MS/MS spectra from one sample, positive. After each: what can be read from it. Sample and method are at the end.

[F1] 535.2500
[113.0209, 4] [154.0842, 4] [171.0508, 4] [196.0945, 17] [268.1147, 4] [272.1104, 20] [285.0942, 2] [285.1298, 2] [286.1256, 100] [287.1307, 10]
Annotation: Not annotated. RT = 0.4 min

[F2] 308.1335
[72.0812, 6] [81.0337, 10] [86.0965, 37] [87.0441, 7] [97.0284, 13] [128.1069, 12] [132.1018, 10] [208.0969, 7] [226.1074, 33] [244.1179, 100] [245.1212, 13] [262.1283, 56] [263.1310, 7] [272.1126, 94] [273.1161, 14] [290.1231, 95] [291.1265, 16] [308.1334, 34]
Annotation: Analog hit: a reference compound | CC(C)CC(NC(C=O)C(O)C(O)C(O)CO)C(=O)O | [M+H]+ | delta +13.9793 | +O -H2. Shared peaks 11, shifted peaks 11. Formula C12H21NO8, [M+H]+. The link is tentative. RT = 0.4 min.
Assigned peaks: 308.1334: C12H22NO8+ precursor; 290.1231: C12H20NO7+; 272.1126: C12H18NO6+; 262.1283: C11H20NO6+; 244.1179: C11H18NO5+; 226.1074: C11H16NO4+; 208.0969: C11H14NO3+; 132.1018: C6H14NO2+; 128.1069: C7H14NO+; 97.0284: C5H5O2+; 86.0965: C5H12N+

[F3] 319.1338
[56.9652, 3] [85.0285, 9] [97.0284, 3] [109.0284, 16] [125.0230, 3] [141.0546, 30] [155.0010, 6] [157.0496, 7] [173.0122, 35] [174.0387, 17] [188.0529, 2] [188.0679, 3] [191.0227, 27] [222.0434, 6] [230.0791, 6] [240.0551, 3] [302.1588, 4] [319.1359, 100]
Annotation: No annotation. RT = 0.5 min

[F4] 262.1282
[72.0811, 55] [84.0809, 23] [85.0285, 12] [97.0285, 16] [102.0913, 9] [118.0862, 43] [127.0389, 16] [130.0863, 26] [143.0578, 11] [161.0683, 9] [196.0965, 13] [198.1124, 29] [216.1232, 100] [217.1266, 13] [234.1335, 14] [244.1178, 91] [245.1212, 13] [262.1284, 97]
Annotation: The ion is C11H20NO6+. Class: Carboxylic acids and derivatives. RT = 0.3 min.
Assigned peaks: 262.1284: C11H20NO6+ precursor; 244.1178: C11H18NO5+; 234.1335: C10H20NO5+; 216.1232: C10H18NO4+; 198.1124: C10H16NO3+; 196.0965: C10H14NO3+; 130.0863: C6H12NO2+; 127.0389: C6H7O3+; 118.0862: C5H12NO2+; 102.0913: C5H12NO+; 97.0285: C5H5O2+; 85.0285: C4H5O2+; 84.0809: C5H10N+; 72.0811: C4H10N+

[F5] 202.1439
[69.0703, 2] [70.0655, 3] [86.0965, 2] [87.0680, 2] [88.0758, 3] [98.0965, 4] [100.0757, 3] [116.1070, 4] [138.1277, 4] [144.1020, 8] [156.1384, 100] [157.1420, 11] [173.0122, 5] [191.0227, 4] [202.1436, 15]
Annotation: Level 3: related to the [M+H]+ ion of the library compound, CCC(C)C(NCC(O)C(O)CO)C(=O)O, with -H2O2 (-34.0055 Da). (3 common, 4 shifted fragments) So [M+H]+ of C10H19NO3. The scaffold is a hypothesis. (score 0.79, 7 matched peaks). RT = 0.5 min.
Assigned peaks: 202.1436: C10H20NO3+ precursor; 156.1384: C9H18NO+; 144.1020: C7H14NO2+; 138.1277: C9H16N+; 116.1070: C6H14NO+; 98.0965: C6H12N+; 86.0965: C5H12N+; 70.0655: C4H8N+

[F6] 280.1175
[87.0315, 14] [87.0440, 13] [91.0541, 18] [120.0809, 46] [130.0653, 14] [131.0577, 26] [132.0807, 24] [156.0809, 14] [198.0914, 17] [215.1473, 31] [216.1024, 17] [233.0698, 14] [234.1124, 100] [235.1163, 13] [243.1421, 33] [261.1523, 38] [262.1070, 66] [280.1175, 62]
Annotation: The ion is C14H18NO5+. RT = 0.6 min.
Assigned peaks: 280.1175: C14H18NO5+ precursor; 262.1070: C14H16NO4+; 234.1124: C13H16NO3+; 233.0698: C12H11NO4+•; 216.1024: C13H14NO2+; 198.0914: C13H12NO+; 156.0809: C11H10N+; 132.0807: C9H10N+; 130.0653: C9H8N+; 120.0809: C8H10N+; 91.0541: C7H7+; 87.0440: C4H7O2+

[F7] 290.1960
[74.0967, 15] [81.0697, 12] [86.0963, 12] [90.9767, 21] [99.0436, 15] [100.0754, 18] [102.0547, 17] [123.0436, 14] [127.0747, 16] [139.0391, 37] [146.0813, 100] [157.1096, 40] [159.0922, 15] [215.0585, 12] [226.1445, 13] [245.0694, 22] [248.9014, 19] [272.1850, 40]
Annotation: C14H28NO5+; most likely C14H27NO5 as [M+H]+. No structure assigned. RT = 0.8 min.
Assigned peaks: 272.1850: C14H26NO4+; 226.1445: C12H20NO3+; 146.0813: C6H12NO3+; 139.0391: C7H7O3+; 127.0747: C7H11O2+; 123.0436: C7H7O2+; 102.0547: C4H8NO2+; 100.0754: C5H10NO+; 99.0436: C5H7O2+; 86.0963: C5H12N+; 81.0697: C6H9+; 74.0967: C4H12N+

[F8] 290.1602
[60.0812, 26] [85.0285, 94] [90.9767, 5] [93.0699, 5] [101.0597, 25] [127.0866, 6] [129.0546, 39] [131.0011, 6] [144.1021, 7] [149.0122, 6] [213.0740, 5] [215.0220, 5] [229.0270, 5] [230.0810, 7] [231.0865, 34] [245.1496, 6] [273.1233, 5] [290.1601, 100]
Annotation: Lipid: CAR 6:1;O2 (C13H23NO6, [M+H]+). RT = 0.6 min.
Assigned peaks: 290.1601: C13H24NO6+ precursor; 231.0865: C10H15O6+; 144.1021: C7H14NO2+; 129.0546: C6H9O3+; 101.0597: C5H9O2+; 93.0699: C7H9+; 85.0285: C4H5O2+; 60.0812: C3H10N+

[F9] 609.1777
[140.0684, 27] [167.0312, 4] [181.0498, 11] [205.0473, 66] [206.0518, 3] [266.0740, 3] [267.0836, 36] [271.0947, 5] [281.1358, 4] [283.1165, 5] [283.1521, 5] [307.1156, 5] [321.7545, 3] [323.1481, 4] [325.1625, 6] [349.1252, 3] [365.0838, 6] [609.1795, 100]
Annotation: C26H34NaO15+; most likely C26H34O15 as [M+Na]+. No structure assigned. RT = 1.8 min.
Assigned peaks: 609.1795: C26H34NaO15+ precursor; 365.0838: C15H18NaO9+; 349.1252: C16H22NaO7+; 281.1358: C13H22NaO5+; 267.0836: C11H16NaO6+; 205.0473: C9H10NaO4+; 181.0498: C9H9O4+; 167.0312: C6H8NaO4+
Possible structures for C26H34O15 [M+Na]+ (probability): COc1cc(C(=O)OCC2OC(OC(CO)C(O)c3cc(OC)c(O)c(OC)c3)C(O)C(O)C2O)cc(OC)c1O, p=0.16; not listed, p=0.84

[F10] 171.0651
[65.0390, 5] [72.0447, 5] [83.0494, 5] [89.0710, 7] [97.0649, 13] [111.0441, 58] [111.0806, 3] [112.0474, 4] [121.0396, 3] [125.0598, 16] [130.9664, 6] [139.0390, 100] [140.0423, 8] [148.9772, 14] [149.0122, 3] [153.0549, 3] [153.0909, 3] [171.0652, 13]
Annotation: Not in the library, but it fragments like 2,6-Dihydroxy-4-Methoxytoluene (COc1cc(O)c(C)c(O)c1) offset by +15.9949 = +O. (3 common, 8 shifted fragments) Likely C8H10O4, observed as [M+H]+. Treat the relationship as a lead only. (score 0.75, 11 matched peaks). RT = 0.9 min.
Assigned peaks: 171.0652: C8H11O4+ precursor; 153.0549: C8H9O3+; 139.0390: C7H7O3+; 125.0598: C7H9O2+; 111.0441: C6H7O2+; 97.0649: C6H9O+; 83.0494: C5H7O+

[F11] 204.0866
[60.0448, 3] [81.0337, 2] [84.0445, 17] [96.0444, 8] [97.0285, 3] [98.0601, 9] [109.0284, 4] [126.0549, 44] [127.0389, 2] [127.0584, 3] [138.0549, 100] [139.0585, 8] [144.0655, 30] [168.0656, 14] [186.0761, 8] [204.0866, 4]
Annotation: The ion is C8H14NO5+. Class: Organooxygen compounds. RT = 0.3 min.
Assigned peaks: 204.0866: C8H14NO5+ precursor; 186.0761: C8H12NO4+; 168.0656: C8H10NO3+; 144.0655: C6H10NO3+; 138.0549: C7H8NO2+; 126.0549: C6H8NO2+; 109.0284: C6H5O2+; 98.0601: C5H8NO+; 96.0444: C5H6NO+; 84.0445: C4H6NO+

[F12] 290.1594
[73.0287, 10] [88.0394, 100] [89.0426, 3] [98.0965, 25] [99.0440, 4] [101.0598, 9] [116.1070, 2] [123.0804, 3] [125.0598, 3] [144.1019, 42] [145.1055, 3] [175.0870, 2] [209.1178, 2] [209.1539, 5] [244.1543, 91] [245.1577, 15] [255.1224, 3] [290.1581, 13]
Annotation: C13H24NO6+; most likely C13H23NO6 as [M+H]+. No structure assigned. Class: Carboxylic acids and derivatives. RT = 1.9 min.
Assigned peaks: 290.1581: C13H24NO6+ precursor; 244.1543: C12H22NO4+; 144.1019: C7H14NO2+; 101.0598: C5H9O2+; 98.0965: C6H12N+; 88.0394: C3H6NO2+; 73.0287: C3H5O2+

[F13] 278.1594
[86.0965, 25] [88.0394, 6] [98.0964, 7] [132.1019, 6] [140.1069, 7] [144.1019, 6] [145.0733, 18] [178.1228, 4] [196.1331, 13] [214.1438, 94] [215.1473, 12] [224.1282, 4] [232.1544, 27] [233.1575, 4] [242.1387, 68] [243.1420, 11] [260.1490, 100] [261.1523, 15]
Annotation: Level 3: related to the [M+H]+ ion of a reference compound, CC(C)CC(NC(C=O)C(O)C(O)C(O)CO)C(=O)O, with -O (-15.9949 Da). 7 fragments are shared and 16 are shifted. So [M+H]+ of C12H23NO6. The formula is firmer than the structure. RT = 0.5 min.
Assigned peaks: 260.1490: C12H22NO5+; 242.1387: C12H20NO4+; 232.1544: C11H22NO4+; 224.1282: C12H18NO3+; 214.1438: C11H20NO3+; 196.1331: C11H18NO2+; 178.1228: C11H16NO+; 140.1069: C8H14NO+; 132.1019: C6H14NO2+; 86.0965: C5H12N+

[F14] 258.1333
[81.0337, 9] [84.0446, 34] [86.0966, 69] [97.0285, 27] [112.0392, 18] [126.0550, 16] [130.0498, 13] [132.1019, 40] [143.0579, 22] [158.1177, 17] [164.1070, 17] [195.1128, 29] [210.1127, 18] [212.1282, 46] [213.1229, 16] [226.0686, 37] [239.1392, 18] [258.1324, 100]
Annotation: The ion is C12H20NO5+. RT = 0.4 min.
Assigned peaks: 258.1324: C12H20NO5+ precursor; 212.1282: C11H18NO3+; 210.1127: C11H16NO3+; 164.1070: C10H14NO+; 158.1177: C8H16NO2+; 132.1019: C6H14NO2+; 130.0498: C5H8NO3+; 126.0550: C6H8NO2+; 112.0392: C5H6NO2+; 97.0285: C5H5O2+; 86.0966: C5H12N+; 84.0446: C4H6NO+; 81.0337: C5H5O+

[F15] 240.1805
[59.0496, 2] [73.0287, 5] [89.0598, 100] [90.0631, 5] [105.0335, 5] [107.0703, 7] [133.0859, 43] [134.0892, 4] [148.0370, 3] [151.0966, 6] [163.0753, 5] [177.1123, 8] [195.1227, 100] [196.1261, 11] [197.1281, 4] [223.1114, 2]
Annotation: C10H26NO5+; most likely C10H22O5 as [M+NH4]+. No structure assigned. RT = 0.6 min.
Assigned peaks: 195.1227: C8H19O5+; 177.1123: C8H17O4+; 151.0966: C6H15O4+; 107.0703: C4H11O3+; 89.0598: C4H9O2+; 73.0287: C3H5O2+
Possible structures for C10H22O5 [M+NH4]+ (probability): 3,6,9,12-Tetraoxatetradecan-1-ol, CCOCCOCCOCCOCCO, p=0.56; not listed, p=0.44

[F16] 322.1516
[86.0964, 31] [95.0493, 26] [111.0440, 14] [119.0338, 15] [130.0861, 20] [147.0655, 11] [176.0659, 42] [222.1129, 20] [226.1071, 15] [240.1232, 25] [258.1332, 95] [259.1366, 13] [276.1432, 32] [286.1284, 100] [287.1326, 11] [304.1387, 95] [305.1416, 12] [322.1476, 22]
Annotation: C13H24NO8+; most likely C13H23NO8 as [M+H]+. No structure assigned. Class: Carboxylic acids and derivatives. RT = 0.6 min.
Assigned peaks: 322.1476: C13H24NO8+ precursor; 304.1387: C13H22NO7+; 286.1284: C13H20NO6+; 276.1432: C12H22NO6+; 258.1332: C12H20NO5+; 240.1232: C12H18NO4+; 226.1071: C11H16NO4+; 222.1129: C12H16NO3+; 147.0655: C6H11O4+; 130.0861: C6H12NO2+; 119.0338: C4H7O4+; 111.0440: C6H7O2+; 95.0493: C6H7O+; 86.0964: C5H12N+

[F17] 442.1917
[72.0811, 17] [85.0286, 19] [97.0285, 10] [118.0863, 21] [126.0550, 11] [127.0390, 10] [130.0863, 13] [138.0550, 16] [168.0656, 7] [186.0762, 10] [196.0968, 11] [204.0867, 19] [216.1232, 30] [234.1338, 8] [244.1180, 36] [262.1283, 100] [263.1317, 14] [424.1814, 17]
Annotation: C17H32NO12+; most likely C17H31NO12 as [M+H]+. No structure assigned. RT = 0.3 min.
Assigned peaks: 424.1814: C17H30NO11+; 262.1283: C11H20NO6+; 244.1180: C11H18NO5+; 234.1338: C10H20NO5+; 216.1232: C10H18NO4+; 204.0867: C8H14NO5+; 196.0968: C10H14NO3+; 186.0762: C8H12NO4+; 168.0656: C8H10NO3+; 138.0550: C7H8NO2+; 130.0863: C6H12NO2+; 127.0390: C6H7O3+; 126.0550: C6H8NO2+; 118.0863: C5H12NO2+; 97.0285: C5H5O2+; 85.0286: C4H5O2+; 72.0811: C4H10N+

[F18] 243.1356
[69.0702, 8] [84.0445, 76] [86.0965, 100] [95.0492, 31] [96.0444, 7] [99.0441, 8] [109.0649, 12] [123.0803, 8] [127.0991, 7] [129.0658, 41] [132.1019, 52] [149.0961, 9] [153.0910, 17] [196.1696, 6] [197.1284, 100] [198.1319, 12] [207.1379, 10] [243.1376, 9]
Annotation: C11H19N2O4+; most likely C11H18N2O4 as [M+H]+. No structure assigned. RT = 1.7 min.
Assigned peaks: 197.1284: C10H17N2O2+; 153.0910: C9H13O2+; 149.0961: C10H13O+; 132.1019: C6H14NO2+; 129.0658: C5H9N2O2+; 123.0803: C8H11O+; 109.0649: C7H9O+; 99.0441: C5H7O2+; 96.0444: C5H6NO+; 95.0492: C6H7O+; 86.0965: C5H12N+; 84.0445: C4H6NO+; 69.0702: C5H9+
Possible structures for C11H18N2O4 [M+H]+ (probability): Pyroglutamylleucine, CC(C)CC(NC(=O)C1CCC(=O)N1)C(=O)O, p=0.13; CC(C)CC1NC(=O)C(CCC(=O)O)NC1=O, p=0.03; not listed, p=0.84

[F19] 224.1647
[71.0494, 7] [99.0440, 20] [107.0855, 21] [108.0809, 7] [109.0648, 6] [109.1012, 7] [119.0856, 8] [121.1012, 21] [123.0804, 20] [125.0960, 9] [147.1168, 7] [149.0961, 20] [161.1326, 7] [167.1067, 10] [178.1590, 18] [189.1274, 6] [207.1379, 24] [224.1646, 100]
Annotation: The ion is C13H22NO2+. RT = 2.1 min.
Assigned peaks: 224.1646: C13H22NO2+ precursor; 207.1379: C13H19O2+; 189.1274: C13H17O+; 178.1590: C12H20N+; 167.1067: C10H15O2+; 161.1326: C12H17+; 149.0961: C10H13O+; 147.1168: C11H15+; 125.0960: C8H13O+; 123.0804: C8H11O+; 121.1012: C9H13+; 119.0856: C9H11+; 109.1012: C8H13+; 109.0648: C7H9O+; 108.0809: C7H10N+; 107.0855: C8H11+; 99.0440: C5H7O2+; 71.0494: C4H7O+

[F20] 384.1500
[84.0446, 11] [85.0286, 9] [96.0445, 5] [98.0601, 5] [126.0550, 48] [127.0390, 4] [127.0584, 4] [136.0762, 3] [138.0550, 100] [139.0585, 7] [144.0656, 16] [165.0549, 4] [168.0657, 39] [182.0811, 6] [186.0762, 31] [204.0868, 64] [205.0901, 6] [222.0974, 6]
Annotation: [M+H]+ of C14H25NO11: Gal.beta.1-4GlcNAc, CC(=O)NC1C(O)OC(CO)C(OC2OC(CO)C(O)C(O)C2O)C1O, or an isomer much like it. RT = 0.3 min.
Assigned peaks: 222.0974: C8H16NO6+; 204.0868: C8H14NO5+; 186.0762: C8H12NO4+; 182.0811: C9H12NO3+; 168.0657: C8H10NO3+; 165.0549: C9H9O3+; 144.0656: C6H10NO3+; 138.0550: C7H8NO2+; 127.0390: C6H7O3+; 126.0550: C6H8NO2+; 98.0601: C5H8NO+; 96.0445: C5H6NO+; 85.0286: C4H5O2+; 84.0446: C4H6NO+
Possible structures for C14H25NO11 [M+H]+ (probability): Gal.beta.1-4GlcNAc, CC(=O)NC1C(O)OC(CO)C(OC2OC(CO)C(O)C(O)C2O)C1O, p=0.27; Glycan Lacto-N-biose, CC(=O)NC1C(O)OC(CO)C(O)C1OC1OC(CO)C(O)C(O)C1O, p=0.14; beta-Galp-(1->6)-GlcNAcp, CC(=O)NC1C(O)OC(COC2OC(CO)C(O)C(O)C2O)C(O)C1O, p=0.07; beta-GalpNAc-(1->2)-Galp, CC(=O)NC1C(OC2C(O)OC(CO)C(O)C2O)OC(CO)C(O)C1O, p=0.03; not listed, p=0.49

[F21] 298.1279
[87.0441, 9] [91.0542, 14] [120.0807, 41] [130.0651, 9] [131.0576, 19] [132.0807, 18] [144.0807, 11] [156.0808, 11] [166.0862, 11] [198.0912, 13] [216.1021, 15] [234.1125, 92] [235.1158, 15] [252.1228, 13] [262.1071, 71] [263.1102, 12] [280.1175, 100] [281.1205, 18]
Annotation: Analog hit: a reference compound | O=CC(NC(Cc1ccccc1)C(=O)O)C(O)C(O)C(O)CO | [M+H]+ | delta -30.0106 | -CH2O. (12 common, 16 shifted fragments) That gives C14H19NO6 ([M+H]+). The formula is firmer than the structure. RT = 0.6 min.
Assigned peaks: 280.1175: C14H18NO5+; 262.1071: C14H16NO4+; 252.1228: C13H18NO4+; 234.1125: C13H16NO3+; 216.1021: C13H14NO2+; 198.0912: C13H12NO+; 166.0862: C9H12NO2+; 156.0808: C11H10N+; 144.0807: C10H10N+; 132.0807: C9H10N+; 130.0651: C9H8N+; 120.0807: C8H10N+; 91.0542: C7H7+; 87.0441: C4H7O2+

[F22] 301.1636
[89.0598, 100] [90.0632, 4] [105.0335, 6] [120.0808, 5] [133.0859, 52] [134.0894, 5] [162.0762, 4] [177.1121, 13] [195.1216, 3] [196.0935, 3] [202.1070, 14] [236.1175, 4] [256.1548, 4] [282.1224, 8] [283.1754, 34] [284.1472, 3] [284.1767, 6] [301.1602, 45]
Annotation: Unassigned. RT = 0.6 min

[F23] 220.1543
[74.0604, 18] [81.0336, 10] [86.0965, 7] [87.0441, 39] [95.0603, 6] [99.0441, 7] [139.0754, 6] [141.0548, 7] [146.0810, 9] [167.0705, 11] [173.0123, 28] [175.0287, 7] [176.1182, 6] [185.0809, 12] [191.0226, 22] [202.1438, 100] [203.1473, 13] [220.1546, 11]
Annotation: C10H22NO4+; most likely C10H21NO4 as [M+H]+. No structure assigned. RT = 0.5 min.
Assigned peaks: 220.1546: C10H22NO4+ precursor; 202.1438: C10H20NO3+; 146.0810: C6H12NO3+; 139.0754: C8H11O2+; 99.0441: C5H7O2+; 87.0441: C4H7O2+; 86.0965: C5H12N+; 81.0336: C5H5O+; 74.0604: C3H8NO+

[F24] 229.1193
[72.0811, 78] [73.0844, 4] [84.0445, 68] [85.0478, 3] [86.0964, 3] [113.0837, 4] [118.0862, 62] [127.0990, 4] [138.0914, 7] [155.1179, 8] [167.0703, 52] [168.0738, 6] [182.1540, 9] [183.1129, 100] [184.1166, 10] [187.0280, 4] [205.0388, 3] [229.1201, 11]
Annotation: The ion is C10H17N2O4+. RT = 1.1 min.
Assigned peaks: 229.1201: C10H17N2O4+ precursor; 183.1129: C9H15N2O2+; 167.0703: C9H11O3+; 155.1179: C8H15N2O+; 138.0914: C8H12NO+; 118.0862: C5H12NO2+; 84.0445: C4H6NO+; 72.0811: C4H10N+

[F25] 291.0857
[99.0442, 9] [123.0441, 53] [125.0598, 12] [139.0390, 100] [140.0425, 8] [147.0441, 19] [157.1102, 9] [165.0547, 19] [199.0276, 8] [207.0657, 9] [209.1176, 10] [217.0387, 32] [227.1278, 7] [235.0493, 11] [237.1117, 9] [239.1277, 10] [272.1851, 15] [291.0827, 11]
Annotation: The ion is C15H15O6+. RT = 1.6 min.
Assigned peaks: 207.0657: C11H11O4+; 165.0547: C9H9O3+; 147.0441: C9H7O2+; 139.0390: C7H7O3+; 125.0598: C7H9O2+; 123.0441: C7H7O2+; 99.0442: C5H7O2+
Possible structures for C15H14O6 [M+H]+ (probability): epicatechin, Oc1cc(O)c2c(c1)OC(c1ccc(O)c(O)c1)C(O)C2, p=0.26; 2-(2,3-dihydroxyphenyl)-3,4-dihydro-2H-chromene-3,5,7-triol, Oc1cc(O)c2c(c1)OC(c1cccc(O)c1O)C(O)C2, p=0.03; not listed, p=0.71

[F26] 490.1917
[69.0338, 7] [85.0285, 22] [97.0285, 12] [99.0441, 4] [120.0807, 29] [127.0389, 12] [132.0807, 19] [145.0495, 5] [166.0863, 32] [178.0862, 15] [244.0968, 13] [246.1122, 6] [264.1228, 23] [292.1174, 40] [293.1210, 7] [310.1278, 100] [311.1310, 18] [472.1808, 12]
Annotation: C21H32NO12+; most likely C21H31NO12 as [M+H]+. No structure assigned. RT = 0.5 min.
Assigned peaks: 472.1808: C21H30NO11+; 310.1278: C15H20NO6+; 292.1174: C15H18NO5+; 264.1228: C14H18NO4+; 246.1122: C14H16NO3+; 244.0968: C14H14NO3+; 178.0862: C10H12NO2+; 166.0863: C9H12NO2+; 145.0495: C6H9O4+; 132.0807: C9H10N+; 127.0389: C6H7O3+; 120.0807: C8H10N+; 97.0285: C5H5O2+; 85.0285: C4H5O2+; 69.0338: C4H5O+
Possible structures for C21H31NO12 [M+H]+ (probability): O=C(O)C(Cc1ccccc1)NCC1(O)OCC(O)C(OC2OC(CO)C(O)C(O)C2O)C1O, p=0.24; O=C(O)C(Cc1ccccc1)NCC1(O)OC(CO)C(OC2OC(CO)C(O)C(O)C2O)C1O (in silico), p=0.06; not listed, p=0.70

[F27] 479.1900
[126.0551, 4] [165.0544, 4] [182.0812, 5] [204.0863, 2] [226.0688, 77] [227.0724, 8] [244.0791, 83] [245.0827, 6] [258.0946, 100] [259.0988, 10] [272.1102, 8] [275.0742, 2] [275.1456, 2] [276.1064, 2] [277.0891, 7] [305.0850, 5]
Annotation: Unassigned. RT = 0.4 min

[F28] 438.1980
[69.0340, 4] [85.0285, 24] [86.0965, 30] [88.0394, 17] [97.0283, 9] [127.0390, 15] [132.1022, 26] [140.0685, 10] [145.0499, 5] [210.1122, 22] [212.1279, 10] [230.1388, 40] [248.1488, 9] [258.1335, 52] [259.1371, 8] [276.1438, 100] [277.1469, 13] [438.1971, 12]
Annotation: The ion is C18H32NO11+. RT = 0.4 min.
Assigned peaks: 438.1971: C18H32NO11+ precursor; 276.1438: C12H22NO6+; 258.1335: C12H20NO5+; 248.1488: C11H22NO5+; 230.1388: C11H20NO4+; 212.1279: C11H18NO3+; 210.1122: C11H16NO3+; 145.0499: C6H9O4+; 132.1022: C6H14NO2+; 127.0390: C6H7O3+; 97.0283: C5H5O2+; 88.0394: C3H6NO2+; 86.0965: C5H12N+; 85.0285: C4H5O2+; 69.0340: C4H5O+
Possible structures for C18H33NO12 [M+H-H2O]+ (probability): CC(C)CC(NCC1(O)OC(CO)C(OC2OC(CO)C(O)C(O)C2O)C1O)C(=O)O, p=0.10; CC(C)CC(NCC1(O)OCC(O)C(OC2OC(CO)C(O)C(O)C2O)C1O)C(=O)O, p=0.04; not listed, p=0.86

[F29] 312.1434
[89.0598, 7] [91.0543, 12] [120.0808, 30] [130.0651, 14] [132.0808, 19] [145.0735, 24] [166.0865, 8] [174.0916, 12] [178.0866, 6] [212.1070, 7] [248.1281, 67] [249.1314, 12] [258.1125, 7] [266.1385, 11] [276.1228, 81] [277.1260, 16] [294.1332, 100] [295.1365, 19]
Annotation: C15H22NO6+; most likely C15H21NO6 as [M+H]+. No structure assigned. RT = 1.0 min.
Assigned peaks: 294.1332: C15H20NO5+; 276.1228: C15H18NO4+; 266.1385: C14H20NO4+; 258.1125: C15H16NO3+; 248.1281: C14H18NO3+; 212.1070: C14H14NO+; 178.0866: C10H12NO2+; 174.0916: C11H12NO+; 166.0865: C9H12NO2+; 132.0808: C9H10N+; 130.0651: C9H8N+; 120.0808: C8H10N+; 91.0543: C7H7+; 89.0598: C4H9O2+
Possible structures for C15H21NO6 [M+H]+ (probability): CC1OC(O)(CNC(Cc2ccccc2)C(=O)O)C(O)C1O (in silico), p=0.13; not listed, p=0.87

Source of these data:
Species: Homo sapiens
MS platform: Q Exactive
Study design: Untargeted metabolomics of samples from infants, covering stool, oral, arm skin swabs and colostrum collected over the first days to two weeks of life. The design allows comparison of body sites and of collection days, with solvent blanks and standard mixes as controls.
Extract: ethanol-water (9:1)
Method: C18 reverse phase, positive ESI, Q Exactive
Time: day 2
Keywords: SEED, untargeted metabolomics, fecal
